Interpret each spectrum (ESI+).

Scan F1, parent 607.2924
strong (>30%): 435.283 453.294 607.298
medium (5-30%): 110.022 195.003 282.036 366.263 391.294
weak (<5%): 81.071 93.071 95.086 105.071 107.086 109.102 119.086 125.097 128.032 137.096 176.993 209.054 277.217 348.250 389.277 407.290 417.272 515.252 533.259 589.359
No annotation. Observed at 8.8 min.

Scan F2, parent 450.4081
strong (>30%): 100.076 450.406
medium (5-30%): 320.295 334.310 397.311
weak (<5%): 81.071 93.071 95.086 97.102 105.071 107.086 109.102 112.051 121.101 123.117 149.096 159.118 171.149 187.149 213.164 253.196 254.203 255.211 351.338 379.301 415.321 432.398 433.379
Fragments: 433.379 C27H49N2O2+, 334.310 C22H40NO+, 320.295 C21H38NO+, 171.149 C9H19N2O+, 100.076 C5H10NO+. Ion C27H52N3O2+, likely [M+H]+ of C27H51N3O2; structure open. Observed at 8.8 min.
Ranked candidates for C27H51N3O2 [M+H]+: CCCCCC=CCC=CCCCCCCCC(=O)NCCCCNCCCNC(C)=O (in silico) (0.08) | something else (0.92)

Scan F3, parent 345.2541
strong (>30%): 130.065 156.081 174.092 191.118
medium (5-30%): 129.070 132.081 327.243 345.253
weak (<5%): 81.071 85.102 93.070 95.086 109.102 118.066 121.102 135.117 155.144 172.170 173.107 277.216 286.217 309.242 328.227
Ion C21H33N2O2+, likely [M+H]+ of C21H32N2O2; structure open. Observed at 8.8 min.
Ranked candidates for C21H32N2O2 [M+H]+: CCCCCCCCCC(=O)NC(CO)Cc1c[nH]c2ccccc12 (in silico) (0.21) | something else (0.79)

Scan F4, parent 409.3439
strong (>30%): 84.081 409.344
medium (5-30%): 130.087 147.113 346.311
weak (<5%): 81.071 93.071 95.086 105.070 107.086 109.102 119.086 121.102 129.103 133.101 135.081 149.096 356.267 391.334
Ion C24H45N2O3+, likely [M+H]+ of C24H44N2O3; structure open. Observed at 8.9 min.

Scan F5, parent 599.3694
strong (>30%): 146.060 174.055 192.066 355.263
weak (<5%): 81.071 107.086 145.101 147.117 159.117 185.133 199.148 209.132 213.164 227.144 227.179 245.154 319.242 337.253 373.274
Ion C34H51N2O7+, likely [M+NH4]+ of C34H47NO7; structure open. Class: Steroids and steroid derivatives. Observed at 8.9 min.
Ranked candidates for C34H47NO7 [M+NH4]+: CC(CCC(=O)O)C1CCC2C3C(O)CC4CC(OC(=O)CC5C(=O)Nc6ccccc65)CCC4(C)C3CC(O)C12C (in silico) (0.15) | something else (0.85)

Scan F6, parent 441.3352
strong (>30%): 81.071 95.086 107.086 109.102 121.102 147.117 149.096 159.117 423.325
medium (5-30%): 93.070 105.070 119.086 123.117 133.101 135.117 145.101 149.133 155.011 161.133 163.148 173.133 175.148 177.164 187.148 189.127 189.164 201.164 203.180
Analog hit: Enoxolone | CC1(C(=O)O)CCC2(C)CCC3(C)C(=C2C1)CC(=O)C1C2(C)CCC(O)C(C)(C)C2CCC13C | [M+H]+ | delta -30.0106 | -CH2O. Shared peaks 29, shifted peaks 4. That gives C29H44O3 ([M+H]+). The formula is firmer than the structure. Observed at 8.9 min.

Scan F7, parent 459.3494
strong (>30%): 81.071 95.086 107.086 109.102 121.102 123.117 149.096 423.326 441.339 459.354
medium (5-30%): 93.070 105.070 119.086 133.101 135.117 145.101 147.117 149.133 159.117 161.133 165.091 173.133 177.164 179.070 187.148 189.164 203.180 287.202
Fragments: 441.339 C29H45O3+, 423.326 C29H43O2+, 149.096 C10H13O+, 95.086 C7H11+. Best formula C29H46O4 as [M+H]+; not identified further. Observed at 8.9 min.

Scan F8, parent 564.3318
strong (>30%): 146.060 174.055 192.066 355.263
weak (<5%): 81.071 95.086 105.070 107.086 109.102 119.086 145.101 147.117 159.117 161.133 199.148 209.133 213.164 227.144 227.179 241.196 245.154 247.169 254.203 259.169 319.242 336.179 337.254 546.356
Ion C34H46NO6+, likely [M+H]+ of C34H45NO6; structure open. Observed at 8.9 min.
Ranked candidates for C34H45NO6 [M+H]+: CC(CCC(=O)O)C1CCC2C3C(=O)CC4CC(OC(=O)CC5C(=O)Nc6ccccc65)CCC4(C)C3CCC12C (in silico) (0.14) | CC(CCC(=O)O)C1CCC2C3CCC4CC(OC(=O)CC5C(=O)Nc6ccccc65)CCC4(C)C3CC(=O)C12C (in silico) (0.05) | something else (0.81)

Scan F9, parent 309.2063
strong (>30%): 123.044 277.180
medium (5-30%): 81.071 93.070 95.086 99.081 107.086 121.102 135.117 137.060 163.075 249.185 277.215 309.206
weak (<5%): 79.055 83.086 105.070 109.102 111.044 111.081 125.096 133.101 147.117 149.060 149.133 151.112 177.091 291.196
Assigned ions: 277.180 C17H25O3+, 163.075 C10H11O2+, 123.044 C7H7O2+. Ion formula C18H29O4+; adduct and structure open. Observed at 8.9 min.

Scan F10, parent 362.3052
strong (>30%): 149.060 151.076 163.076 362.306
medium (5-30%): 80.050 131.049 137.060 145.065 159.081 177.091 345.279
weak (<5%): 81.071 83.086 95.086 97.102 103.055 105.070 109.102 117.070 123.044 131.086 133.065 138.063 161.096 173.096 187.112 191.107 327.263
Ion formula C23H40NO2+; adduct and structure open. Observed at 9.0 min.

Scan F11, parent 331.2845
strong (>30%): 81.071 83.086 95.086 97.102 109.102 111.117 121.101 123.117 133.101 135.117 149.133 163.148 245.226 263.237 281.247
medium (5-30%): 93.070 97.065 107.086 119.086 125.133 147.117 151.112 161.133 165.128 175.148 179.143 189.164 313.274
Ion C19H39O4+, likely [M+H]+ of C19H38O4; structure open. Observed at 9.0 min.
Ranked candidates for C19H38O4 [M+H]+: methyl 10,18-dihydroxyoctadecanoate, COC(=O)CCCCCCCCC(O)CCCCCCCCO (0.17) | methyl 9,18-dihydroxyoctadecanoate, COC(=O)CCCCCCCC(O)CCCCCCCCCO (0.16) | methyl 9,10-dihydroxyoctadecanoate, CCCCCCCCC(O)C(O)CCCCCCCC(=O)OC (0.06) | something else (0.61)

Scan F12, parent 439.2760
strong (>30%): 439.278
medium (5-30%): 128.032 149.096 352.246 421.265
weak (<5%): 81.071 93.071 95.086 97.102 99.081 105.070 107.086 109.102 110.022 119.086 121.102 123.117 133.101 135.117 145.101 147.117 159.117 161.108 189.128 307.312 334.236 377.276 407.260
Ion C21H40N2NaO6+, likely [M+Na]+ of C21H40N2O6; structure open. Class: Carboxylic acids and derivatives. Observed at 9.0 min.
Ranked candidates for C21H40N2O6 [M+Na]+: CCCCCCCCCCCCCC(O)CC(=O)NCC(=O)NC(CO)C(=O)O (in silico) (0.09) | CC(C)CCCCCCCCCCC(O)CC(=O)NCC(=O)NC(CO)C(=O)O (in silico) (0.07) | something else (0.84)

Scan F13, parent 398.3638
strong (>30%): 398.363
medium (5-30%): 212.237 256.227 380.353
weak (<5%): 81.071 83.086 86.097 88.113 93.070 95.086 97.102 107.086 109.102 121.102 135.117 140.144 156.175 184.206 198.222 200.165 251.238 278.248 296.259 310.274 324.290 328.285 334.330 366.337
Fragments: 380.353 C24H46NO2+, 256.227 C15H30NO2+. Ion C24H48NO3+, likely [M+H]+ of C24H47NO3; structure open. Observed at 9.0 min.

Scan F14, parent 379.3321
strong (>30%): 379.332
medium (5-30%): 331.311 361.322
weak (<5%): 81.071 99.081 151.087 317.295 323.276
Main product ions: 361.322 C23H41N2O+, 331.311 C22H39N2+. Ion formula C23H43N2O2+; adduct and structure open. Observed at 9.0 min.

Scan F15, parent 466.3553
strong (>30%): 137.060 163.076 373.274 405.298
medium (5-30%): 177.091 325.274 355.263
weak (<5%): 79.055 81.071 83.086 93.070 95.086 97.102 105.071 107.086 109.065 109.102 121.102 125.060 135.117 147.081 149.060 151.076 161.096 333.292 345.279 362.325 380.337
Unknown. Observed at 9.0 min.

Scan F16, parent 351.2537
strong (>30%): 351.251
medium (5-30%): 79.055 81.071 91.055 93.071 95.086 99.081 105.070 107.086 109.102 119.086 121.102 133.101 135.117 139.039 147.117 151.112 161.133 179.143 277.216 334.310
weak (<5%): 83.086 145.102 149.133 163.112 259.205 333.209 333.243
Unassigned. Observed at 9.0 min.

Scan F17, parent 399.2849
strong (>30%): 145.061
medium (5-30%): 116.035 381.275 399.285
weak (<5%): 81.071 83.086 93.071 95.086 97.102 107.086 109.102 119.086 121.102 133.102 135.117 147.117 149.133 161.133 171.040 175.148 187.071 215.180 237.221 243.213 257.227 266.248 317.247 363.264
Ion formula C21H39N2O5+; adduct and structure open. Observed at 9.0 min.

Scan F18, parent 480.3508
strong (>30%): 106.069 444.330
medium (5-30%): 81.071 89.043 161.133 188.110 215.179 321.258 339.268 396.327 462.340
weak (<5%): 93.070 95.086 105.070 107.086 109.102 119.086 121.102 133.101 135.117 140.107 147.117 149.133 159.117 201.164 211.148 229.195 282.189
Ion C28H50NO3S+, likely [M+H]+ of C28H49NO3S; structure open. Observed at 9.0 min.

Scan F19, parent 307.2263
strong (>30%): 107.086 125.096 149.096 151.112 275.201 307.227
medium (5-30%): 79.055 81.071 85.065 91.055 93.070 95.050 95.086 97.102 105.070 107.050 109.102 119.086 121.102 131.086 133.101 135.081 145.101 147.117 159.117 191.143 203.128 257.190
Assigned ions: 275.201 C18H27O2+, 107.086 C8H11+. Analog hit: FA 18:3;O2 | [M+H-H2O]+ | delta +14.0157 | +CH2. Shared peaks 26, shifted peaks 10. That gives C19H31O3+. Most simply one more CH2 (methylated form or homolog), position undetermined. Treat the relationship as a lead only. Observed at 9.1 min.

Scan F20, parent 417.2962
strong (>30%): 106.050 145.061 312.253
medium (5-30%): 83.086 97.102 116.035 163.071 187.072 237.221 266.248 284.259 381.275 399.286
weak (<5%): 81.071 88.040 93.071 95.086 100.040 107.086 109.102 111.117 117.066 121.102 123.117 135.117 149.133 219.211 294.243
Ion C21H41N2O6+, likely [M+H]+ of C21H40N2O6; structure open. Class: Carboxylic acids and derivatives. Observed at 9.1 min.
Ranked candidates for C21H40N2O6 [M+H]+: CCCCCCCCCCCCCC(O)CC(=O)NCC(=O)NC(CO)C(=O)O (in silico) (0.15) | CC(C)CCCCCCCCCCC(O)CC(=O)NCC(=O)NC(CO)C(=O)O (in silico) (0.06) | something else (0.79)

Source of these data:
Organism or sample type: Mus musculus
MS platform: Q Exactive
Study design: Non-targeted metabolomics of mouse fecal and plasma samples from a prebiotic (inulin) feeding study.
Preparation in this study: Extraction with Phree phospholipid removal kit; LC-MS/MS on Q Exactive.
Treatment: inulin prebiotic
Material: feces
Extract: Phree phospholipid removal kit
Dataset: Plasma and Fecal Samples
Tags: metabolomics, plasma
